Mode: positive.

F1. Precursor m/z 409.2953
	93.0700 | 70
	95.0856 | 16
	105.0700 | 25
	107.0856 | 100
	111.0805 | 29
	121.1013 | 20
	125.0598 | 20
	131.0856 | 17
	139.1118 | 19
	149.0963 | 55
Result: Composition C24H41O5+; not identified further. It comes off at 9.8 min.
Peaks: 93.0700 = C7H9+; 95.0856 = C7H11+; 105.0700 = C8H9+; 107.0856 = C8H11+; 111.0805 = C7H11O+; 121.1013 = C9H13+; 125.0598 = C7H9O2+; 131.0856 = C10H11+; 139.1118 = C9H15O+; 149.0963 = C10H13O+

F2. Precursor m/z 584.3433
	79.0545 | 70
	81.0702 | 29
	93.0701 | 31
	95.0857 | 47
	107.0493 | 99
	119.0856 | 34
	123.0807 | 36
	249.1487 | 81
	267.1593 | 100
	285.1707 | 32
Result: Ion C30H50NO10+, likely [M+NH4]+ of C30H46O10; structure open. It comes off at 9.8 min.
Peaks: 79.0545 = C6H7+; 81.0702 = C6H9+; 93.0701 = C7H9+; 95.0857 = C7H11+; 107.0493 = C7H7O+; 119.0856 = C9H11+; 123.0807 = C8H11O+; 249.1487 = C15H21O3+; 267.1593 = C15H23O4+; 285.1707 = C15H25O5+

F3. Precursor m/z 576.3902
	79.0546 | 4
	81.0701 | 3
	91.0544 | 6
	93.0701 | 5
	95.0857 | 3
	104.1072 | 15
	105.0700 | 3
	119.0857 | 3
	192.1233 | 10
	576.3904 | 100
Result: Composition C33H54NO7+; not identified further. It comes off at 9.9 min.
Peaks: 79.0546 = C6H7+; 81.0701 = C6H9+; 91.0544 = C7H7+; 93.0701 = C7H9+; 95.0857 = C7H11+; 104.1072 = C5H14NO+; 105.0700 = C8H9+; 119.0857 = C9H11+; 192.1233 = C8H18NO4+; 576.3904 = C33H54NO7+ precursor

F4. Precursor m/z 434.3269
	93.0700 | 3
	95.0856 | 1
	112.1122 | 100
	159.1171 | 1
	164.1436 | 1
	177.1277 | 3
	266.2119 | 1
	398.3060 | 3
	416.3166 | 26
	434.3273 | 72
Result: Composition C26H44NO4+; not identified further. Likely class: Steroids and steroid derivatives. It comes off at 9.9 min.
Peaks: 112.1122 = C7H14N+; 416.3166 = C26H42NO3+ (H2O lost); 434.3273 = C26H44NO4+ precursor

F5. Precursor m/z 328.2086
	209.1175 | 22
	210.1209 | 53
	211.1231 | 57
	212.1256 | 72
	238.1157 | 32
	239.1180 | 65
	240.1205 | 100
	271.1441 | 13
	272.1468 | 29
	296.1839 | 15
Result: Unassigned. It comes off at 10.1 min.

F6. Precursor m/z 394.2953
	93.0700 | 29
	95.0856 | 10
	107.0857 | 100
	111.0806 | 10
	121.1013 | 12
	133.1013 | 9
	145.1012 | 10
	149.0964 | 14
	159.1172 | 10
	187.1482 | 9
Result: Composition C23H40NO4+; not identified further. It comes off at 10.1 min.
Peaks: 93.0700 = C7H9+; 95.0856 = C7H11+; 107.0857 = C8H11+; 111.0806 = C7H11O+; 121.1013 = C9H13+; 149.0964 = C10H13O+; 159.1172 = C12H15+; 187.1482 = C14H19+

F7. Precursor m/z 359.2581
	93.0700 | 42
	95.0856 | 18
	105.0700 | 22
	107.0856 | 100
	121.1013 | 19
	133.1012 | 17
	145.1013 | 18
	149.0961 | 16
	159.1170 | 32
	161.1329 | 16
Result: Composition C23H35O3+; not identified further. It comes off at 10.1 min.
Peaks: 93.0700 = C7H9+; 95.0856 = C7H11+; 105.0700 = C8H9+; 107.0856 = C8H11+; 121.1013 = C9H13+; 149.0961 = C10H13O+; 159.1170 = C12H15+; 161.1329 = C12H17+

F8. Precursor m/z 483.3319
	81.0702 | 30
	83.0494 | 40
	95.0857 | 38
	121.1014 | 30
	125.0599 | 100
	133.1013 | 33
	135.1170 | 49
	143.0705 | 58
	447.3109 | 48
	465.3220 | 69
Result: Composition C27H47O7+; not identified further. It comes off at 10.1 min.
Peaks: 81.0702 = C6H9+; 83.0494 = C5H7O+; 95.0857 = C7H11+; 121.1014 = C9H13+; 125.0599 = C7H9O2+; 135.1170 = C10H15+; 143.0705 = C7H11O3+; 447.3109 = C27H43O5+ (2 H2O lost); 465.3220 = C27H45O6+ (H2O lost)

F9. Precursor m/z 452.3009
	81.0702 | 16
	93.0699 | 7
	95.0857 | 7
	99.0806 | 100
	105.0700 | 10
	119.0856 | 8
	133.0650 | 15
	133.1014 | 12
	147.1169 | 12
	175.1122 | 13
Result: Composition C25H42NO6+; not identified further. It comes off at 10.2 min.
Peaks: 81.0702 = C6H9+; 93.0699 = C7H9+; 95.0857 = C7H11+; 99.0806 = C6H11O+; 105.0700 = C8H9+; 119.0856 = C9H11+; 133.0650 = C9H9O+; 147.1169 = C11H15+; 175.1122 = C12H15O+

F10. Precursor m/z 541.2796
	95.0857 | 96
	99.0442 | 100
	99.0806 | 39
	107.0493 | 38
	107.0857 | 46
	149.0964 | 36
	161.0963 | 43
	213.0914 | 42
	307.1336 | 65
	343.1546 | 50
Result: Composition C31H41O8+; not identified further. It comes off at 10.3 min.
Peaks: 95.0857 = C7H11+; 99.0442 = C5H7O2+; 99.0806 = C6H11O+; 107.0493 = C7H7O+; 107.0857 = C8H11+; 149.0964 = C10H13O+; 161.0963 = C11H13O+; 213.0914 = C14H13O2+; 307.1336 = C20H19O3+; 343.1546 = C20H23O5+

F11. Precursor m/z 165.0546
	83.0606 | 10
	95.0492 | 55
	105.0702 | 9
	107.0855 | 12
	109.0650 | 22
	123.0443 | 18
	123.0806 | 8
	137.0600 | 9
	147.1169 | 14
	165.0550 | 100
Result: Composition C9H9O3+; not identified further. It comes off at 10.3 min.
Peaks: 95.0492 = C6H7O+ (C3H2O2 lost); 109.0650 = C7H9O+ (C2O2 lost); 123.0443 = C7H7O2+ (C2H2O lost); 137.0600 = C8H9O2+ (CO lost); 165.0550 = C9H9O3+ precursor

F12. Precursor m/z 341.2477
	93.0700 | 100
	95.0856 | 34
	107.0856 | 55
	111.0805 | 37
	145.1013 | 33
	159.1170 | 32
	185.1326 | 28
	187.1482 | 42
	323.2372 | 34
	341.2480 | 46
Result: Composition C23H33O2+; not identified further. It comes off at 10.3 min.
Peaks: 93.0700 = C7H9+; 95.0856 = C7H11+; 107.0856 = C8H11+; 111.0805 = C7H11O+; 159.1170 = C12H15+; 185.1326 = C14H17+; 187.1482 = C14H19+; 323.2372 = C23H31O+ (H2O lost); 341.2480 = C23H33O2+ precursor

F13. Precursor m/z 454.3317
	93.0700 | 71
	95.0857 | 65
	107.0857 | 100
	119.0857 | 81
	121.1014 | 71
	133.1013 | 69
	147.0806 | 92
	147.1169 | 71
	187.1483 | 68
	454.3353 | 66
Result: Not annotated. It comes off at 10.3 min.

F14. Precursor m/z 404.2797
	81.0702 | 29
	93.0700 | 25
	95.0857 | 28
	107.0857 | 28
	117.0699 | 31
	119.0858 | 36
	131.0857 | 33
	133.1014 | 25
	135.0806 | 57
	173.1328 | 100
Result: Composition C24H38NO4+; not identified further. It comes off at 10.4 min.
Peaks: 81.0702 = C6H9+; 93.0700 = C7H9+; 95.0857 = C7H11+; 107.0857 = C8H11+; 117.0699 = C9H9+; 119.0858 = C9H11+; 131.0857 = C10H11+; 135.0806 = C9H11O+; 173.1328 = C13H17+

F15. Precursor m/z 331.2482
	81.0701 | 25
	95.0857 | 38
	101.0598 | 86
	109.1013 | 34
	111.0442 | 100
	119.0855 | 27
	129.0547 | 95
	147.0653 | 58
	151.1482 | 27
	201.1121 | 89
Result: Ion C18H35O5+, likely [M+H]+ of C18H34O5; structure open. It comes off at 10.4 min.
Peaks: 81.0701 = C6H9+; 95.0857 = C7H11+; 101.0598 = C5H9O2+; 109.1013 = C8H13+; 111.0442 = C6H7O2+; 119.0855 = C9H11+; 129.0547 = C6H9O3+; 147.0653 = C6H11O4+; 151.1482 = C11H19+; 201.1121 = C10H17O4+

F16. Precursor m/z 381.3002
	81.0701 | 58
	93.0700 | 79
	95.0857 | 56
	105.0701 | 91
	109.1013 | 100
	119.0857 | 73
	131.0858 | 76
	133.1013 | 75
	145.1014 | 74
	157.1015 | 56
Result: Best ion formula, uncertain: C23H41O4+. It comes off at 10.4 min.
Peaks: 81.0701 = C6H9+; 93.0700 = C7H9+; 95.0857 = C7H11+; 105.0701 = C8H9+; 109.1013 = C8H13+; 119.0857 = C9H11+; 131.0858 = C10H11+; 157.1015 = C12H13+

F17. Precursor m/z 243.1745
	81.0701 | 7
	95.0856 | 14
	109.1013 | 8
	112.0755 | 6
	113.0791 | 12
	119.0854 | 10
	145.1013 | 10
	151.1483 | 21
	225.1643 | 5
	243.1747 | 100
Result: Composition C17H23O+; not identified further. It comes off at 10.4 min.
Peaks: 81.0701 = C6H9+; 95.0856 = C7H11+; 109.1013 = C8H13+; 119.0854 = C9H11+; 151.1483 = C11H19+ (C6H4O lost); 225.1643 = C17H21+ (H2O lost); 243.1747 = C17H23O+ precursor

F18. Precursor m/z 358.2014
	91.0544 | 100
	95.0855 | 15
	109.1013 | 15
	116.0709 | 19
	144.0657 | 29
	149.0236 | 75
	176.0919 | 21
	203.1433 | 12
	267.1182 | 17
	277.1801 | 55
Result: Composition C21H28NO4+; not identified further. It comes off at 10.5 min.
Peaks: 91.0544 = C7H7+; 95.0855 = C7H11+; 109.1013 = C8H13+; 149.0236 = C8H5O3+; 176.0919 = C7H14NO4+; 203.1433 = C14H19O+; 277.1801 = C17H25O3+ (C4H3NO lost)

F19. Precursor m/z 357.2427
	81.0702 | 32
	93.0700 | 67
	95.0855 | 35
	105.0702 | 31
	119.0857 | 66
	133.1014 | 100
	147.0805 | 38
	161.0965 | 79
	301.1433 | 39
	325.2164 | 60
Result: Composition C23H33O3+; not identified further. It comes off at 10.7 min.
Peaks: 81.0702 = C6H9+; 93.0700 = C7H9+; 95.0855 = C7H11+; 105.0702 = C8H9+; 119.0857 = C9H11+; 147.0805 = C10H11O+; 161.0965 = C11H13O+; 325.2164 = C22H29O2+ (CH4O lost)

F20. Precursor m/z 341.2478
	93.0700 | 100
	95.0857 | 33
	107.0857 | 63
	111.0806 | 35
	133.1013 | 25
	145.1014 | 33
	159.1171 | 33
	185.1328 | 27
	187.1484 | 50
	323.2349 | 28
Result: Composition C23H33O2+; not identified further. It comes off at 10.7 min.
Peaks: 93.0700 = C7H9+; 95.0857 = C7H11+; 107.0857 = C8H11+; 111.0806 = C7H11O+; 159.1171 = C12H15+; 185.1328 = C14H17+; 187.1484 = C14H19+

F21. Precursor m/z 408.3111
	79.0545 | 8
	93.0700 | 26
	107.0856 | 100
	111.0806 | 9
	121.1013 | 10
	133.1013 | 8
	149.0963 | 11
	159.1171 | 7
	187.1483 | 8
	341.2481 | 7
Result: Composition C24H42NO4+; not identified further. It comes off at 10.7 min.
Peaks: 79.0545 = C6H7+; 93.0700 = C7H9+; 107.0856 = C8H11+; 111.0806 = C7H11O+; 121.1013 = C9H13+; 149.0963 = C10H13O+; 159.1171 = C12H15+; 187.1483 = C14H19+; 341.2481 = C23H33O2+ (CH9NO2 lost)

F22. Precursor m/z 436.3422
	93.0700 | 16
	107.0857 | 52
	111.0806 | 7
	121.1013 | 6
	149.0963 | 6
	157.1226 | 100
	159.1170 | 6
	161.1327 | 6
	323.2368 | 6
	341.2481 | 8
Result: Composition C26H46NO4+; not identified further. It comes off at 10.7 min.
Peaks: 93.0700 = C7H9+; 107.0857 = C8H11+; 111.0806 = C7H11O+; 121.1013 = C9H13+; 149.0963 = C10H13O+; 157.1226 = C9H17O2+; 159.1170 = C12H15+; 161.1327 = C12H17+; 323.2368 = C23H31O+; 341.2481 = C23H33O2+ (C3H13NO2 lost)

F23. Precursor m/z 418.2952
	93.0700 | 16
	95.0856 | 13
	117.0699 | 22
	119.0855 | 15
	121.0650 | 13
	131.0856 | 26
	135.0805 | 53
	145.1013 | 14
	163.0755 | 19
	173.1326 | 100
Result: Composition C25H40NO4+; not identified further. It comes off at 10.8 min.
Peaks: 93.0700 = C7H9+; 95.0856 = C7H11+; 117.0699 = C9H9+; 119.0855 = C9H11+; 121.0650 = C8H9O+; 131.0856 = C10H11+; 135.0805 = C9H11O+; 163.0755 = C10H11O2+; 173.1326 = C13H17+

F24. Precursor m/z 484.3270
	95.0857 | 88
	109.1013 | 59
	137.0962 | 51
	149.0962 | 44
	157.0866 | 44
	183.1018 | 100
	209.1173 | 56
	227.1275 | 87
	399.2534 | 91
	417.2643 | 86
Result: Ion C26H46NO7+, likely [M+NH4]+ of C26H42O7; structure open. It comes off at 10.8 min.
Peaks: 95.0857 = C7H11+; 109.1013 = C8H13+; 137.0962 = C9H13O+; 149.0962 = C10H13O+; 157.0866 = C8H13O3+; 183.1018 = C10H15O3+; 209.1173 = C12H17O3+; 227.1275 = C12H19O4+; 399.2534 = C25H35O4+ (CH11NO3 lost); 417.2643 = C25H37O5+ (CH9NO2 lost)

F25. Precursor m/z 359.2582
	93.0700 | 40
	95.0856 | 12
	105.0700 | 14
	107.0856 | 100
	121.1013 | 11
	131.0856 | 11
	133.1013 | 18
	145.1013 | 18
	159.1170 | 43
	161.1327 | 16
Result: Ion C23H35O3+, likely [M+H]+ of C23H34O3; structure open. It comes off at 10.8 min.
Peaks: 93.0700 = C7H9+; 95.0856 = C7H11+; 105.0700 = C8H9+; 107.0856 = C8H11+; 121.1013 = C9H13+; 131.0856 = C10H11+; 159.1170 = C12H15+; 161.1327 = C12H17+

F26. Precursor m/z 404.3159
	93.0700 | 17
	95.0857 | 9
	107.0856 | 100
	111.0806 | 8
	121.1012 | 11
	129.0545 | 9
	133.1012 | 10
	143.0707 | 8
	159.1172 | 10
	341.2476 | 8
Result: Composition C25H42NO3+; not identified further. It comes off at 10.8 min.
Peaks: 93.0700 = C7H9+; 95.0857 = C7H11+; 107.0856 = C8H11+; 111.0806 = C7H11O+; 121.1012 = C9H13+; 129.0545 = C6H9O3+; 143.0707 = C7H11O3+; 159.1172 = C12H15+; 341.2476 = C23H33O2+ (C2H9NO lost)

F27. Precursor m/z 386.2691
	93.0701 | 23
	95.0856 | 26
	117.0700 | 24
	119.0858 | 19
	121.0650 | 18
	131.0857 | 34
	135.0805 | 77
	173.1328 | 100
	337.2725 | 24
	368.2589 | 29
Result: Composition C24H36NO3+; not identified further. It comes off at 10.8 min.
Peaks: 93.0701 = C7H9+; 95.0856 = C7H11+; 117.0700 = C9H9+; 119.0858 = C9H11+; 121.0650 = C8H9O+; 131.0857 = C10H11+; 135.0805 = C9H11O+; 173.1328 = C13H17+; 368.2589 = C24H34NO2+ (H2O lost)

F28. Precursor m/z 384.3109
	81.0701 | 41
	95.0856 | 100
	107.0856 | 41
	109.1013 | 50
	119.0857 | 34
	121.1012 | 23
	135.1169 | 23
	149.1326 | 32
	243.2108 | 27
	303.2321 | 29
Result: Ion C22H42NO4+, likely [M+NH4]+ of C22H38O4; structure open. It comes off at 10.9 min.
Peaks: 81.0701 = C6H9+; 95.0856 = C7H11+; 107.0856 = C8H11+; 109.1013 = C8H13+; 119.0857 = C9H11+; 121.1012 = C9H13+; 135.1169 = C10H15+; 149.1326 = C11H17+; 303.2321 = C20H31O2+ (C2H11NO2 lost)

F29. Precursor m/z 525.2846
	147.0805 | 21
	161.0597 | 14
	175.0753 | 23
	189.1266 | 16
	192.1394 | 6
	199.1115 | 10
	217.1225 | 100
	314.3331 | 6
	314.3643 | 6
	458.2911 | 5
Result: No confident match or formula. It comes off at 10.9 min.

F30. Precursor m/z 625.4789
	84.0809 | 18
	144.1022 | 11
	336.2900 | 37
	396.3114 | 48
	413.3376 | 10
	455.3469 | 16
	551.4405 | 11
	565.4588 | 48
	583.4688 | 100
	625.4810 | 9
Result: C35H65N2O7+ fits the precursor and fragments; [M+H]+ of C35H64N2O7. Structure not assigned. It comes off at 11.0 min.
Peaks: 84.0809 = C5H10N+; 144.1022 = C7H14NO2+; 336.2900 = C21H38NO2+; 396.3114 = C23H42NO4+; 413.3376 = C23H45N2O4+; 565.4588 = C33H61N2O5+ (C2H4O2 lost); 583.4688 = C33H63N2O6+ (C2H2O lost); 625.4810 = C35H65N2O7+ precursor

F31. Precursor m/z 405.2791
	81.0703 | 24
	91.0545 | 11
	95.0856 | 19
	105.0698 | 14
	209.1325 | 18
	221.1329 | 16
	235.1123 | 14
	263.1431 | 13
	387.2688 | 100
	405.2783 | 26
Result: Composition C28H37O2+; not identified further. It comes off at 11.1 min.
Peaks: 81.0703 = C6H9+; 91.0545 = C7H7+; 95.0856 = C7H11+; 105.0698 = C8H9+; 209.1325 = C16H17+; 221.1329 = C17H17+; 235.1123 = C17H15O+; 263.1431 = C19H19O+; 387.2688 = C28H35O+ (H2O lost); 405.2783 = C28H37O2+ precursor

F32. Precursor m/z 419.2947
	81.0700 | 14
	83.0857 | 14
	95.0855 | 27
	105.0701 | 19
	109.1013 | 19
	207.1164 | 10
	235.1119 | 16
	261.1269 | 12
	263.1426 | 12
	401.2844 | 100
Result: Composition C29H39O2+; not identified further. It comes off at 11.2 min.
Peaks: 81.0700 = C6H9+; 83.0857 = C6H11+; 95.0855 = C7H11+; 105.0701 = C8H9+; 109.1013 = C8H13+; 207.1164 = C16H15+; 235.1119 = C17H15O+; 261.1269 = C19H17O+; 263.1426 = C19H19O+; 401.2844 = C29H37O+ (H2O lost)

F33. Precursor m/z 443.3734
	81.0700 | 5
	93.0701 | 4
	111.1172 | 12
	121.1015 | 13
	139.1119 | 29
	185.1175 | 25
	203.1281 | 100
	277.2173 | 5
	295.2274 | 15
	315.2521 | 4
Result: Ion C26H51O5+, likely [M+H]+ of C26H50O5; structure open. It comes off at 11.3 min.
Peaks: 81.0700 = C6H9+; 93.0701 = C7H9+; 111.1172 = C8H15+; 121.1015 = C9H13+; 139.1119 = C9H15O+; 185.1175 = C10H17O3+; 203.1281 = C10H19O4+

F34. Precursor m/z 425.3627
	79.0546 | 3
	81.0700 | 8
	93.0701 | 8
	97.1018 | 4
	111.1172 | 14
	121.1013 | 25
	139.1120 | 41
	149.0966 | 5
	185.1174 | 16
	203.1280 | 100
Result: Ion C26H49O4+, likely [M+H]+ of C26H48O4; structure open. Likely class: Fatty Acyls. It comes off at 11.4 min.
Peaks: 81.0700 = C6H9+; 93.0701 = C7H9+; 111.1172 = C8H15+; 121.1013 = C9H13+; 139.1120 = C9H15O+; 149.0966 = C10H13O+; 185.1174 = C10H17O3+; 203.1280 = C10H19O4+

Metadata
Source given for the study: Ocean Environmental Samples
Acquired on: Q Exactive
Run details: method: Q Exactive LC-MS
Project: 220420 PlumesBlooms EnvMetabOrbi
